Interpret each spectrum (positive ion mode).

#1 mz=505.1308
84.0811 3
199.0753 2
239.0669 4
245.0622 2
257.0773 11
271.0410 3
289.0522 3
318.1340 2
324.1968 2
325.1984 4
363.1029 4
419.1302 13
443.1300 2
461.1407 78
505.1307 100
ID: Likely formula C22H26O12 ([M+Na]+, ion C22H26NaO12+). RT 307 s.
Assigned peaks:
- 239.0669: C13H12NaO3+
- 419.1302: C19H24NaO9+ (C3H2O3 lost)
- 461.1407: C21H26NaO10+ (CO2 lost)
- 505.1307: C22H26NaO12+ (precursor)

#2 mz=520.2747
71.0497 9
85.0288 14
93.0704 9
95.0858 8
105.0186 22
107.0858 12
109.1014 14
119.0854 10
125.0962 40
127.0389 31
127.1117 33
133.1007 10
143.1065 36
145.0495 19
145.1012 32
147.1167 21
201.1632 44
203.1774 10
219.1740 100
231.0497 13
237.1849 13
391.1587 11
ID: Likely formula C24H38O11 ([M+NH4]+, ion C24H42NO11+). RT 307 s.
Assigned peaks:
- 71.0497: C4H7O+
- 85.0288: C4H5O2+
- 93.0704: C7H9+
- 95.0858: C7H11+
- 105.0186: C3H5O4+
- 107.0858: C8H11+
- 109.1014: C8H13+
- 119.0854: C9H11+
- 125.0962: C8H13O+
- 127.0389: C6H7O3+
- 127.1117: C8H15O+
- 133.1007: C10H13+
- 143.1065: C8H15O2+
- 145.0495: C6H9O4+
- 145.1012: C11H13+
- 147.1167: C11H15+
- 201.1632: C15H21+
- 219.1740: C15H23O+
- 231.0497: C9H11O7+
- 237.1849: C15H25O2+
- 391.1587: C17H27O10+ (C7H15NO lost)

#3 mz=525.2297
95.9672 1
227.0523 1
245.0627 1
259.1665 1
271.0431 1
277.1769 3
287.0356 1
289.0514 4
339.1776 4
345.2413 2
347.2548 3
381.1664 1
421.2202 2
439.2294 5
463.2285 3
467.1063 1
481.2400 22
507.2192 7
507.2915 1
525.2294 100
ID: Likely formula C24H38O11 ([M+Na]+, ion C24H38NaO11+). RT 307 s.
Assigned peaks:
- 227.0523: C8H12NaO6+
- 245.0627: C8H14NaO7+
- 259.1665: C15H24NaO2+
- 277.1769: C15H26NaO3+
- 339.1776: C16H28NaO6+ (C8H10O5 lost)
- 347.2548: C20H36NaO3+ (C4H2O8 lost)
- 421.2202: C21H34NaO7+ (C3H4O4 lost)
- 439.2294: C21H36NaO8+ (C3H2O3 lost)
- 463.2285: C23H36NaO8+ (CH2O3 lost)
- 481.2400: C23H38NaO9+ (CO2 lost)
- 507.2192: C24H36NaO10+ (H2O lost)
- 525.2294: C24H38NaO11+ (precursor)

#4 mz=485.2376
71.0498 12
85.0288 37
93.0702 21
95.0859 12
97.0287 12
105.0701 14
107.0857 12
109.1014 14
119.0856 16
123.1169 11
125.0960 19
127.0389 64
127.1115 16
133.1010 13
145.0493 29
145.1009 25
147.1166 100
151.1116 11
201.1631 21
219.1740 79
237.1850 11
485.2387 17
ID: Composition C24H37O10+; not identified further. RT 307 s.
Assigned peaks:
- 71.0498: C4H7O+
- 85.0288: C4H5O2+
- 93.0702: C7H9+
- 95.0859: C7H11+
- 97.0287: C5H5O2+
- 105.0701: C8H9+
- 107.0857: C8H11+
- 109.1014: C8H13+
- 119.0856: C9H11+
- 123.1169: C9H15+
- 125.0960: C8H13O+
- 127.0389: C6H7O3+
- 127.1115: C8H15O+
- 133.1010: C10H13+
- 145.0493: C6H9O4+
- 145.1009: C11H13+
- 147.1166: C11H15+
- 151.1116: C10H15O+
- 201.1631: C15H21+
- 219.1740: C15H23O+
- 237.1850: C15H25O2+
- 485.2387: C24H37O10+ (precursor)

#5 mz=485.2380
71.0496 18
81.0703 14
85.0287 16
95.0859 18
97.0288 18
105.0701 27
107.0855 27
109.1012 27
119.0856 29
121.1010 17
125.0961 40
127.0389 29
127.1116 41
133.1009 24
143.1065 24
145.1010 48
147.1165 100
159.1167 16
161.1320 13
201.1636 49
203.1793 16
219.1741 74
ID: Composition C24H37O10+; not identified further. RT 309 s.
Assigned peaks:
- 71.0496: C4H7O+
- 81.0703: C6H9+
- 85.0287: C4H5O2+
- 95.0859: C7H11+
- 97.0288: C5H5O2+
- 105.0701: C8H9+
- 107.0855: C8H11+
- 109.1012: C8H13+
- 119.0856: C9H11+
- 121.1010: C9H13+
- 125.0961: C8H13O+
- 127.0389: C6H7O3+
- 127.1116: C8H15O+
- 133.1009: C10H13+
- 143.1065: C8H15O2+
- 145.1010: C11H13+
- 147.1165: C11H15+
- 159.1167: C12H15+
- 161.1320: C12H17+
- 201.1636: C15H21+
- 203.1793: C15H23+
- 219.1741: C15H23O+

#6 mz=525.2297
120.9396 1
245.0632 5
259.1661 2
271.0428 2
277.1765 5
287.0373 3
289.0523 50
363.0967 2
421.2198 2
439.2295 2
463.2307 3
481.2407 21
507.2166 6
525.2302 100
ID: Likely formula C24H38O11 ([M+Na]+, ion C24H38NaO11+). RT 310 s.
Assigned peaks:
- 245.0632: C8H14NaO7+
- 259.1661: C15H24NaO2+
- 271.0428: C9H12NaO8+
- 277.1765: C15H26NaO3+
- 287.0373: C9H12NaO9+
- 289.0523: C9H14NaO9+
- 421.2198: C21H34NaO7+ (C3H4O4 lost)
- 439.2295: C21H36NaO8+ (C3H2O3 lost)
- 463.2307: C23H36NaO8+ (CH2O3 lost)
- 481.2407: C23H38NaO9+ (CO2 lost)
- 525.2302: C24H38NaO11+ (precursor)

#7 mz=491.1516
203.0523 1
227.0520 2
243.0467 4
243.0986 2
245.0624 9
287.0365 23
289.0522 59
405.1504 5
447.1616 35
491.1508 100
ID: Likely formula C22H28O11 ([M+Na]+, ion C22H28NaO11+). RT 310 s.
Assigned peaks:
- 243.0467: C8H12NaO7+
- 243.0986: C13H16NaO3+
- 245.0624: C8H14NaO7+
- 287.0365: C9H12NaO9+
- 289.0522: C9H14NaO9+
- 405.1504: C19H26NaO8+ (C3H2O3 lost)
- 447.1616: C21H28NaO9+ (CO2 lost)
- 491.1508: C22H28NaO11+ (precursor)

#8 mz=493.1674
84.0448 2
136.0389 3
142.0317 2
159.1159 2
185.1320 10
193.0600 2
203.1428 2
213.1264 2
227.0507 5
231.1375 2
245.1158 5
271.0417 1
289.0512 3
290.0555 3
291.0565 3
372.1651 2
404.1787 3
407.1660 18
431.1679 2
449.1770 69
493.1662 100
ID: Likely formula C22H30O11 ([M+Na]+, ion C22H30NaO11+). RT 310 s.
Assigned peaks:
- 185.1320: C14H17+
- 245.1158: C13H18NaO3+
- 407.1660: C19H28NaO8+ (C3H2O3 lost)
- 449.1770: C21H30NaO9+ (CO2 lost)
- 493.1662: C22H30NaO11+ (precursor)

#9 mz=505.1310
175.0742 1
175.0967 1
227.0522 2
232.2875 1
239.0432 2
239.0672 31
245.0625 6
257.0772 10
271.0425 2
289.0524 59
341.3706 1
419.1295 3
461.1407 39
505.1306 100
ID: Likely formula C22H26O12 ([M+Na]+, ion C22H26NaO12+). RT 311 s.
Assigned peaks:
- 239.0672: C13H12NaO3+
- 245.0625: C8H14NaO7+
- 271.0425: C9H12NaO8+
- 289.0524: C9H14NaO9+
- 419.1295: C19H24NaO9+ (C3H2O3 lost)
- 461.1407: C21H26NaO10+ (CO2 lost)
- 505.1306: C22H26NaO12+ (precursor)

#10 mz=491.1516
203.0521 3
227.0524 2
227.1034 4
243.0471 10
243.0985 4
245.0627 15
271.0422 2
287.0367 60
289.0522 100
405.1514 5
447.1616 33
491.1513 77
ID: Likely formula C22H28O11 ([M+Na]+, ion C22H28NaO11+). RT 311 s.
Assigned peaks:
- 243.0471: C8H12NaO7+
- 245.0627: C8H14NaO7+
- 287.0367: C9H12NaO9+
- 289.0522: C9H14NaO9+
- 405.1514: C19H26NaO8+ (C3H2O3 lost)
- 447.1616: C21H28NaO9+ (CO2 lost)
- 491.1513: C22H28NaO11+ (precursor)

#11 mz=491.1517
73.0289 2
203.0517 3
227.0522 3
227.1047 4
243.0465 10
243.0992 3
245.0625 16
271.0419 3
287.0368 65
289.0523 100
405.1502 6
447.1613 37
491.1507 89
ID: Likely formula C22H28O11 ([M+Na]+, ion C22H28NaO11+). RT 312 s.
Assigned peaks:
- 227.1047: C13H16NaO2+
- 243.0465: C8H12NaO7+
- 245.0625: C8H14NaO7+
- 287.0368: C9H12NaO9+
- 289.0523: C9H14NaO9+
- 447.1613: C21H28NaO9+ (CO2 lost)
- 491.1507: C22H28NaO11+ (precursor)

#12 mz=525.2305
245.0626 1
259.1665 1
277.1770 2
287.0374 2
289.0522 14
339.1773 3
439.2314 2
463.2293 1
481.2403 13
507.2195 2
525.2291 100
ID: Likely formula C24H38O11 ([M+Na]+, ion C24H38NaO11+). RT 313 s.
Assigned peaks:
- 245.0626: C8H14NaO7+
- 259.1665: C15H24NaO2+
- 277.1770: C15H26NaO3+
- 287.0374: C9H12NaO9+
- 289.0522: C9H14NaO9+
- 339.1773: C16H28NaO6+ (C8H10O5 lost)
- 439.2314: C21H36NaO8+ (C3H2O3 lost)
- 463.2293: C23H36NaO8+ (CH2O3 lost)
- 481.2403: C23H38NaO9+ (CO2 lost)
- 507.2195: C24H36NaO10+ (H2O lost)
- 525.2291: C24H38NaO11+ (precursor)

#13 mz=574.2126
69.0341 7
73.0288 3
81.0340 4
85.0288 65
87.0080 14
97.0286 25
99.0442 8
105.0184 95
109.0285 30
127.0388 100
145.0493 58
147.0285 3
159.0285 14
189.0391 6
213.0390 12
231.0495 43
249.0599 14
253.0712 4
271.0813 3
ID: Likely formula C25H32O14 ([M+NH4]+, ion C25H36NO14+). RT 313 s.
Assigned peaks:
- 69.0341: C4H5O+
- 81.0340: C5H5O+
- 85.0288: C4H5O2+
- 87.0080: C3H3O3+
- 97.0286: C5H5O2+
- 99.0442: C5H7O2+
- 105.0184: C3H5O4+
- 109.0285: C6H5O2+
- 127.0388: C6H7O3+
- 145.0493: C6H9O4+
- 159.0285: C6H7O5+
- 189.0391: C7H9O6+
- 213.0390: C9H9O6+
- 231.0495: C9H11O7+
- 249.0599: C9H13O8+

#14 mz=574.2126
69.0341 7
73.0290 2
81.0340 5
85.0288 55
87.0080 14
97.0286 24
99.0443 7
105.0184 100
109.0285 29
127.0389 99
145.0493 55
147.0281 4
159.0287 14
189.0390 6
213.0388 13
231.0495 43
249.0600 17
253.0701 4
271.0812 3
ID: Likely formula C25H32O14 ([M+NH4]+, ion C25H36NO14+). RT 314 s.
Assigned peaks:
- 69.0341: C4H5O+
- 81.0340: C5H5O+
- 85.0288: C4H5O2+
- 87.0080: C3H3O3+
- 97.0286: C5H5O2+
- 99.0443: C5H7O2+
- 105.0184: C3H5O4+
- 109.0285: C6H5O2+
- 127.0389: C6H7O3+
- 145.0493: C6H9O4+
- 159.0287: C6H7O5+
- 189.0390: C7H9O6+
- 213.0388: C9H9O6+
- 231.0495: C9H11O7+
- 249.0600: C9H13O8+
- 253.0701: C12H13O6+

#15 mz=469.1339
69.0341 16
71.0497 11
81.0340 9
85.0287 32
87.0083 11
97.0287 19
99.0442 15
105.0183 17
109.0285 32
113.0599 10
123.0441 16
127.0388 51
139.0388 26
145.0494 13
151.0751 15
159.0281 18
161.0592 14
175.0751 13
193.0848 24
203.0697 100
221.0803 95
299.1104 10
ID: Likely formula C21H24O12 ([M+H]+, ion C21H25O12+). RT 316 s.
Assigned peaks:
- 69.0341: C4H5O+
- 71.0497: C4H7O+
- 81.0340: C5H5O+
- 85.0287: C4H5O2+
- 87.0083: C3H3O3+
- 97.0287: C5H5O2+
- 99.0442: C5H7O2+
- 105.0183: C3H5O4+
- 109.0285: C6H5O2+
- 113.0599: C6H9O2+
- 123.0441: C7H7O2+
- 127.0388: C6H7O3+
- 139.0388: C7H7O3+
- 145.0494: C6H9O4+
- 151.0751: C9H11O2+
- 159.0281: C6H7O5+
- 161.0592: C10H9O2+
- 175.0751: C11H11O2+
- 203.0697: C12H11O3+
- 221.0803: C12H13O4+

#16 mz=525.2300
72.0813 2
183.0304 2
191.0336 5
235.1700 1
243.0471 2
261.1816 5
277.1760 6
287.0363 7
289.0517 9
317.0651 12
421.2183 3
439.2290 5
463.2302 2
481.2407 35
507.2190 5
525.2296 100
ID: Likely formula C24H38O11 ([M+Na]+, ion C24H38NaO11+). RT 316 s.
Assigned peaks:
- 191.0336: C10H7O4+
- 243.0471: C8H12NaO7+
- 261.1816: C15H26NaO2+
- 287.0363: C9H12NaO9+
- 421.2183: C21H34NaO7+ (C3H4O4 lost)
- 439.2290: C21H36NaO8+ (C3H2O3 lost)
- 463.2302: C23H36NaO8+ (CH2O3 lost)
- 481.2407: C23H38NaO9+ (CO2 lost)
- 507.2190: C24H36NaO10+ (H2O lost)
- 525.2296: C24H38NaO11+ (precursor)

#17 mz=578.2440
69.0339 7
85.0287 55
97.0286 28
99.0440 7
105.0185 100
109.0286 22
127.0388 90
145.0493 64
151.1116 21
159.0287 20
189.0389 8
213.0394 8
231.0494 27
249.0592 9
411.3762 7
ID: Likely formula C25H36O14 ([M+NH4]+, ion C25H40NO14+). RT 318 s.
Assigned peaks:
- 69.0339: C4H5O+
- 85.0287: C4H5O2+
- 97.0286: C5H5O2+
- 99.0440: C5H7O2+
- 105.0185: C3H5O4+
- 109.0286: C6H5O2+
- 127.0388: C6H7O3+
- 145.0493: C6H9O4+
- 151.1116: C10H15O+
- 159.0287: C6H7O5+
- 189.0389: C7H9O6+
- 213.0394: C9H9O6+
- 231.0494: C9H11O7+

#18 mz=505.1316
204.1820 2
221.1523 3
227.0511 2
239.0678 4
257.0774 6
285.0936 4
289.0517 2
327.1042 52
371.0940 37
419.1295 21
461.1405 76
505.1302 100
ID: Likely formula C22H26O12 ([M+Na]+, ion C22H26NaO12+). RT 318 s.
Assigned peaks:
- 239.0678: C13H12NaO3+
- 257.0774: C13H14NaO4+
- 285.0936: C11H18NaO7+
- 327.1042: C13H20NaO8+ (C9H6O4 lost)
- 371.0940: C14H20NaO10+ (C8H6O2 lost)
- 419.1295: C19H24NaO9+ (C3H2O3 lost)
- 461.1405: C21H26NaO10+ (CO2 lost)
- 505.1302: C22H26NaO12+ (precursor)

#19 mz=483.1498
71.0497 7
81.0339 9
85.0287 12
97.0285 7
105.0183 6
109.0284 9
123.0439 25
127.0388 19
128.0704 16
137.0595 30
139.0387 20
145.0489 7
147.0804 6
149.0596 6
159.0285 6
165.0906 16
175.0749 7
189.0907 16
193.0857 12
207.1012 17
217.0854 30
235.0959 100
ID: Likely formula C22H26O12 ([M+H]+, ion C22H27O12+). RT 318 s.
Assigned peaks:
- 71.0497: C4H7O+
- 81.0339: C5H5O+
- 85.0287: C4H5O2+
- 97.0285: C5H5O2+
- 105.0183: C3H5O4+
- 109.0284: C6H5O2+
- 123.0439: C7H7O2+
- 127.0388: C6H7O3+
- 137.0595: C8H9O2+
- 139.0387: C7H7O3+
- 145.0489: C6H9O4+
- 147.0804: C10H11O+
- 149.0596: C9H9O2+
- 159.0285: C6H7O5+
- 165.0906: C10H13O2+
- 175.0749: C11H11O2+
- 189.0907: C12H13O2+
- 193.0857: C11H13O3+
- 207.1012: C12H15O3+
- 217.0854: C13H13O3+
- 235.0959: C13H15O4+

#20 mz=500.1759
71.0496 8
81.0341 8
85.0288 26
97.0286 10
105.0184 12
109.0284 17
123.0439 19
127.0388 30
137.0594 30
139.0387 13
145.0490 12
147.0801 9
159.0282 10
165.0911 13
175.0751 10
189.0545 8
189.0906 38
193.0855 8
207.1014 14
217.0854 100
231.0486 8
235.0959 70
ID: Likely formula C22H26O12 ([M+NH4]+, ion C22H30NO12+). RT 318 s.
Assigned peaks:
- 71.0496: C4H7O+
- 81.0341: C5H5O+
- 85.0288: C4H5O2+
- 97.0286: C5H5O2+
- 105.0184: C3H5O4+
- 109.0284: C6H5O2+
- 123.0439: C7H7O2+
- 127.0388: C6H7O3+
- 137.0594: C8H9O2+
- 139.0387: C7H7O3+
- 145.0490: C6H9O4+
- 147.0801: C10H11O+
- 159.0282: C6H7O5+
- 165.0911: C10H13O2+
- 175.0751: C11H11O2+
- 189.0545: C11H9O3+
- 189.0906: C12H13O2+
- 193.0855: C11H13O3+
- 207.1014: C12H15O3+
- 217.0854: C13H13O3+
- 235.0959: C13H15O4+

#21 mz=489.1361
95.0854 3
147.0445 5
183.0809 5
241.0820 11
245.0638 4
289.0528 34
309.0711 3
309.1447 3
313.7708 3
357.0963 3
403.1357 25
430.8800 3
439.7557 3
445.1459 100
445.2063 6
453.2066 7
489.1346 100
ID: Likely formula C22H26O11 ([M+Na]+, ion C22H26NaO11+). RT 319 s.
Assigned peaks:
- 147.0445: C9H7O2+
- 183.0809: C13H11O+
- 289.0528: C9H14NaO9+
- 403.1357: C19H24NaO8+ (C3H2O3 lost)
- 445.1459: C21H26NaO9+ (CO2 lost)
- 489.1346: C22H26NaO11+ (precursor)

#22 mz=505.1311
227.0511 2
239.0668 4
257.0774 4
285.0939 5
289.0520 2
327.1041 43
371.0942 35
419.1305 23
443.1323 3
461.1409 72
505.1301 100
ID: Likely formula C22H26O12 ([M+Na]+, ion C22H26NaO12+). RT 319 s.
Assigned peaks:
- 257.0774: C13H14NaO4+
- 285.0939: C11H18NaO7+
- 327.1041: C13H20NaO8+ (C9H6O4 lost)
- 371.0942: C14H20NaO10+ (C8H6O2 lost)
- 419.1305: C19H24NaO9+ (C3H2O3 lost)
- 461.1409: C21H26NaO10+ (CO2 lost)
- 505.1301: C22H26NaO12+ (precursor)

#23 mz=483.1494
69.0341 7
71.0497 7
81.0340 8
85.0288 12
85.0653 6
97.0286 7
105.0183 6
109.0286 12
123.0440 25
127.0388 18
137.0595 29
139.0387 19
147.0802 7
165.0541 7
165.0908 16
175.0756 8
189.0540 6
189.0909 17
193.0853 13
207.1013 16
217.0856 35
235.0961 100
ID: Likely formula C22H26O12 ([M+H]+, ion C22H27O12+). RT 319 s.
Assigned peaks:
- 69.0341: C4H5O+
- 71.0497: C4H7O+
- 81.0340: C5H5O+
- 85.0288: C4H5O2+
- 85.0653: C5H9O+
- 97.0286: C5H5O2+
- 105.0183: C3H5O4+
- 109.0286: C6H5O2+
- 123.0440: C7H7O2+
- 127.0388: C6H7O3+
- 137.0595: C8H9O2+
- 139.0387: C7H7O3+
- 147.0802: C10H11O+
- 165.0541: C9H9O3+
- 165.0908: C10H13O2+
- 175.0756: C11H11O2+
- 189.0540: C11H9O3+
- 189.0909: C12H13O2+
- 193.0853: C11H13O3+
- 207.1013: C12H15O3+
- 217.0856: C13H13O3+
- 235.0961: C13H15O4+

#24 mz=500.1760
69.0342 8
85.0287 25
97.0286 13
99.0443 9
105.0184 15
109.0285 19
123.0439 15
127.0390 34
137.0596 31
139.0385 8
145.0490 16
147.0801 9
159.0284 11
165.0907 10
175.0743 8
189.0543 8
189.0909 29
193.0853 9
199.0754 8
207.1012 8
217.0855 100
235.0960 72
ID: Likely formula C22H26O12 ([M+NH4]+, ion C22H30NO12+). RT 320 s.
Assigned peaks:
- 69.0342: C4H5O+
- 85.0287: C4H5O2+
- 97.0286: C5H5O2+
- 99.0443: C5H7O2+
- 105.0184: C3H5O4+
- 109.0285: C6H5O2+
- 123.0439: C7H7O2+
- 127.0390: C6H7O3+
- 137.0596: C8H9O2+
- 139.0385: C7H7O3+
- 145.0490: C6H9O4+
- 147.0801: C10H11O+
- 159.0284: C6H7O5+
- 165.0907: C10H13O2+
- 189.0543: C11H9O3+
- 189.0909: C12H13O2+
- 193.0853: C11H13O3+
- 199.0754: C13H11O2+
- 207.1012: C12H15O3+
- 217.0855: C13H13O3+
- 235.0960: C13H15O4+

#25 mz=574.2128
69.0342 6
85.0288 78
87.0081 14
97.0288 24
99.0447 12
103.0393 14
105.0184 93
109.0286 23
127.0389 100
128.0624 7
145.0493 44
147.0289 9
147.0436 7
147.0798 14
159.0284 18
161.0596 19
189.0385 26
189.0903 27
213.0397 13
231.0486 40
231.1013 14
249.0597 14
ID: Likely formula C25H32O14 ([M+NH4]+, ion C25H36NO14+). RT 320 s.
Assigned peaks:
- 69.0342: C4H5O+
- 85.0288: C4H5O2+
- 87.0081: C3H3O3+
- 97.0288: C5H5O2+
- 99.0447: C5H7O2+
- 103.0393: C4H7O3+
- 105.0184: C3H5O4+
- 109.0286: C6H5O2+
- 127.0389: C6H7O3+
- 145.0493: C6H9O4+
- 147.0289: C5H7O5+
- 147.0436: C9H7O2+
- 147.0798: C10H11O+
- 159.0284: C6H7O5+
- 161.0596: C10H9O2+
- 189.0903: C12H13O2+
- 213.0397: C9H9O6+
- 231.1013: C14H15O3+
- 249.0597: C9H13O8+

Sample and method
Organism or sample type: Chamaemelum nobile
Instrument: Orbitrap Fusion
Study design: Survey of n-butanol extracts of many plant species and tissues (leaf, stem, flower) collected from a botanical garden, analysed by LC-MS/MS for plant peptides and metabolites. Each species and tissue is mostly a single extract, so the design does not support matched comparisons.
Material: flower
Setting: botanical garden, adult live plants
Dataset: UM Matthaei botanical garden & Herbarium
